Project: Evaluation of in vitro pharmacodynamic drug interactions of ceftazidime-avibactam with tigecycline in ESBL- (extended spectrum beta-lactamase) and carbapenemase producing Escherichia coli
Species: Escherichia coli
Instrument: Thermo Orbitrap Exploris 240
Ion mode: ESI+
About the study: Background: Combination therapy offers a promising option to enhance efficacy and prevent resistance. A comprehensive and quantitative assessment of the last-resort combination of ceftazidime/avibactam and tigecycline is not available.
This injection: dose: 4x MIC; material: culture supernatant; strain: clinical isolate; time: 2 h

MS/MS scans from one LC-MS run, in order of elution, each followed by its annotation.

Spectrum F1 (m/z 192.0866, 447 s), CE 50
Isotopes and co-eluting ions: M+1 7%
192.0861:14[C7H14NO5+ (precursor)] 174.0762:6[C7H12NO4+ (H2O lost)] 146.0813:100[C6H12NO3+ (CH2O2 lost)] 141.1670:3 120.0797:5 104.0705:28[C4H10NO2+ (C3H4O3 lost)] 88.0392:55[C3H6NO2+] 86.0600:6[C4H8NO+] 74.0601:4[C3H8NO+] 68.0495:3 57.0334:50[C3H5O+] 56.0494:40[C3H6N+]
Ion C7H14NO5+, likely [M+H]+ of C7H13NO5; structure open. Likely class: Carboxylic acids and derivatives.
Structure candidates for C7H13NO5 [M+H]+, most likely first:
- 34% CC1(C(=O)O)NC(CO)(CO)CO1
- 66% other

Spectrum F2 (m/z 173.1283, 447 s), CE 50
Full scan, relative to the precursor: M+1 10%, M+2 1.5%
173.1281:16[C8H17N2O2+ (precursor)] 128.1068:100[C7H14NO+ (CH3NO lost)] 112.0756:16[C6H10NO+ (C2H7NO lost)] 110.0963:64[C7H12N+ (CH5NO2 lost)] 108.0807:20[C7H10N+ (CH7NO2 lost)] 101.0708:52[C4H9N2O+ (C4H8O lost)] 86.0963:29[C5H12N+ (C3H5NO2 lost)] 84.0443:39[C4H6NO+ (C4H11NO lost)] 74.0599:30[C3H8NO+ (C5H9NO lost)] 73.0396:22[C2H5N2O+] 72.0807:65[C4H10N+] 71.0729:22 69.0697:19[C5H9+] 60.0443:24[C2H6NO+] 58.0650:43[C3H8N+] 56.0494:94[C3H6N+] 55.0541:36[C4H7+] 44.0494:16[C2H6N+]
The ion is C8H17N2O2+.

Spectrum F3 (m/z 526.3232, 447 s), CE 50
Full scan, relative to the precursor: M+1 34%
526.3209:2[C25H44N5O7+ (precursor)] 427.2551:9[C20H35N4O6+ (C5H9NO lost)] 330.2029:2 312.1916:5[C15H26N3O4+] 310.2117:2 229.1547:9[C11H21N2O3+] 217.1182:5[C9H17N2O4+] 215.1392:3 199.1083:4[C9H15N2O3+] 197.1293:4 183.1494:4 169.1335:5[C9H17N2O+] 130.0498:3 98.0603:2 86.0964:9[C5H12N+] 84.0444:2 72.0807:7[C4H10N+] 70.0650:100[C4H8N+]
Ion C25H44N5O7+, likely [M+H]+ of C25H43N5O7; structure open.

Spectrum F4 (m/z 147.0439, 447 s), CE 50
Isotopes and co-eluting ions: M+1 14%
147.0441:22[C9H7O2+ (precursor)] 130.0863:2 119.0491:100[C8H7O+ (CO lost)] 103.0540:6[C8H7+ (CO2 lost)] 91.0542:57[C7H7+ (C2O2 lost)] 84.0807:12 65.0386:6[C5H5+ (C4H2O2 lost)]
Formula only (level 4): ion C9H7O2+; adduct uncertain.

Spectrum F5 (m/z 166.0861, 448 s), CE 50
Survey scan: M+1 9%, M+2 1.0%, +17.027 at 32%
148.0479:2 131.0492:2[C9H7O+ (H2O + NH3 lost)] 124.0473:8 123.0440:2 120.0807:100[C8H10N+ (CH2O2 lost)] 120.0525:5 107.0491:3[C7H7O+ (C2H5NO lost)] 103.0541:15[C8H7+ (CH5NO2 lost)] 96.0523:6 95.0491:3 93.0697:3[C7H9+ (C2H3NO2 lost)] 92.0578:2 91.0541:1[C7H7+ (C2H5NO2 lost)] 79.0541:2[C6H7+ (C3H5NO2 lost)]
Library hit: Phenylalanine; C9H11NO2; [M+H]+; NC(Cc1ccccc1)C(=O)O.

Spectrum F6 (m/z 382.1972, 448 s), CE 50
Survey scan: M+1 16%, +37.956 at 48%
269.1608:10 251.1508:14[C14H21NO3+•] 223.1549:7 178.1342:9[C10H16N3+] 173.1284:85[C8H17N2O2+] 166.0612:11[C7H8N3O2+] 156.0769:6[C6H10N3O2+] 136.0760:11[C8H10NO+] 128.1068:16[C7H14NO+] 110.0966:7[C7H12N+] 110.0712:100[C5H8N3+] 101.0710:18[C4H9N2O+] 86.0962:14[C5H12N+] 83.0604:8[C4H7N2+] 74.0600:32[C3H8NO+] 72.0807:64[C4H10N+] 58.0651:6[C3H8N+] 56.0493:11[C3H6N+]
Ion C18H28N3O6+, likely [M+H]+ of C18H27N3O6; structure open.
Structure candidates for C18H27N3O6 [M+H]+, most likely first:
- 50% Thr-Val-Tyr, CC(C)C(NC(=O)C(N)C(C)O)C(=O)NC(Cc1ccc(O)cc1)C(=O)O
- 4% Val-Thr-Tyr, CC(C)C(N)C(=O)NC(C(=O)NC(Cc1ccc(O)cc1)C(=O)O)C(C)O
- 46% other

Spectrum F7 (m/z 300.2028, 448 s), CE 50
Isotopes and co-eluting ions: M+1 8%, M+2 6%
300.2036:23[C13H26N5O3+ (precursor)] 283.1767:9[C13H23N4O3+ (NH3 lost)] 241.1531:6 239.1503:6[C11H19N4O2+ (C2H7NO lost)] 184.1090:5 175.1193:11[C6H15N4O2+] 158.0930:10[C6H12N3O2+] 142.0983:6 142.0858:5[C7H12NO2+] 141.1025:13[C7H13N2O+] 112.0876:9[C5H10N3+] 98.0964:100[C6H12N+] 84.0806:6[C5H10N+] 81.0698:10[C6H9+] 72.0807:23[C4H10N+] 70.0650:49[C4H8N+] 60.0553:6 55.0542:13[C4H7+]
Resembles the [M+H]+ spectrum of Valylarginine (CC(C)C(N)C(=O)NC(CCCN=C(N)N)C(=O)O, m/z 274.1874); the precursor differs by +C2H2. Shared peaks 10, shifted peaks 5. Likely C13H25N5O3, observed as [M+H]+. Treat the relationship as a lead only.

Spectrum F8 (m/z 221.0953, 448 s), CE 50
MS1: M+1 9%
175.1362:5 173.1284:5[C8H17N2O2+ (OS lost)] 150.0582:14[C5H12NO2S+ (C3H5NO lost)] 148.0877:6 133.0319:12[C5H9O2S+ (C3H8N2O lost)] 104.0528:25[C4H10NS+] 86.0965:6[C5H12N+] 84.0443:6[C4H6NO+] 76.0642:16 75.0631:24 74.0599:100[C3H8NO+] 73.0839:6 72.0807:26[C4H10N+] 61.0106:17[C2H5S+] 60.0445:7[C2H6NO+] 58.0650:6[C3H8N+] 57.0529:7 56.0494:53[C3H6N+]
Ion C8H17N2O3S+, likely [M+H]+ of C8H16N2O3S; structure open.
Structure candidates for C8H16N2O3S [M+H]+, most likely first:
- 49% Alanyl-methionine, CSCCC(NC(=O)C(C)N)C(=O)O
- 51% other

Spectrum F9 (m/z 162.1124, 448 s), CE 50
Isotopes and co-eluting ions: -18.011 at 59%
162.1127:100[C7H16NO3+ (precursor)] 103.0388:53[C4H7O3+ (C3H9N lost)] 102.0914:13[C5H12NO+ (C2H4O2 lost)] 85.0284:23[C4H5O2+ (C3H11NO lost)] 70.0767:10 60.0807:58[C3H10N+] 57.0336:11[C3H5O+] 43.0178:26[C2H3O+]
The ion is C7H16NO3+.

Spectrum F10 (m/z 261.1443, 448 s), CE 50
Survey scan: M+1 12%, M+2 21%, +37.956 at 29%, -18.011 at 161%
243.1344:3 197.1283:40[C10H17N2O2+ (CH2O2 + H2O lost)] 187.1238:2 148.0611:3 132.1018:24[C6H14NO2+] 130.0503:3 129.0659:11[C5H9N2O2+] 120.0812:3 107.0474:3 102.0549:13[C4H8NO2+] 90.9822:3 86.0963:100[C5H12N+] 84.0443:100[C4H6NO+] 70.0653:3 69.0698:9[C5H9+] 68.0492:3 56.0495:8[C3H6N+] 55.8970:3
Ion C11H21N2O5+, likely [M+H]+ of C11H20N2O5; structure open.
Structure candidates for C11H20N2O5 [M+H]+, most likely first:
- 43% glutamylisoleucine, CCC(C)C(NC(=O)C(N)CCC(=O)O)C(=O)O
- 3% Glu-Leu, CC(C)CC(NC(=O)C(N)CCC(=O)O)C(=O)O
- 3% gamma-Glu-Ile, CCC(C)C(NC(=O)CCC(N)C(=O)O)C(=O)O
- 51% other

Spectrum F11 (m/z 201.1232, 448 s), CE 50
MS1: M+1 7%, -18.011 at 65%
184.1162:58 173.1284:19[C8H17N2O2+ (CO lost)] 156.1212:15 155.1179:9[C8H15N2O+ (CH2O2 lost)] 128.1068:16[C7H14NO+ (C2H3NO2 lost)] 110.0962:8[C7H12N+ (C2H5NO3 lost)] 101.0708:17[C4H9N2O+] 100.0587:27 99.0552:35[C4H7N2O+] 85.0840:18 84.0807:20[C5H10N+] 84.0443:32[C4H6NO+] 74.0599:50[C3H8NO+] 72.0807:100[C4H10N+] 71.0603:9[C3H7N2+] 58.0650:21[C3H8N+] 56.0494:49[C3H6N+] 55.0541:15[C4H7+]
The ion is C9H17N2O3+.
Structure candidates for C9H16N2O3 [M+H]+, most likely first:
- 15% 3-[(1R)-1-hydroxyethyl]-6-propan-2-ylpiperazine-2,5-dione, CC(C)C1NC(=O)C(C(C)O)NC1=O
- 85% other

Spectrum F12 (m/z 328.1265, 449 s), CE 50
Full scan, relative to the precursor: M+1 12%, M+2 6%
186.9144:15 136.0621:52[C7H8N2O+•] 72.0806:14[C4H10N+] 70.0651:100[C4H8N+]
The ion is C12H23KN3O5+. This ion alone may not settle the call.
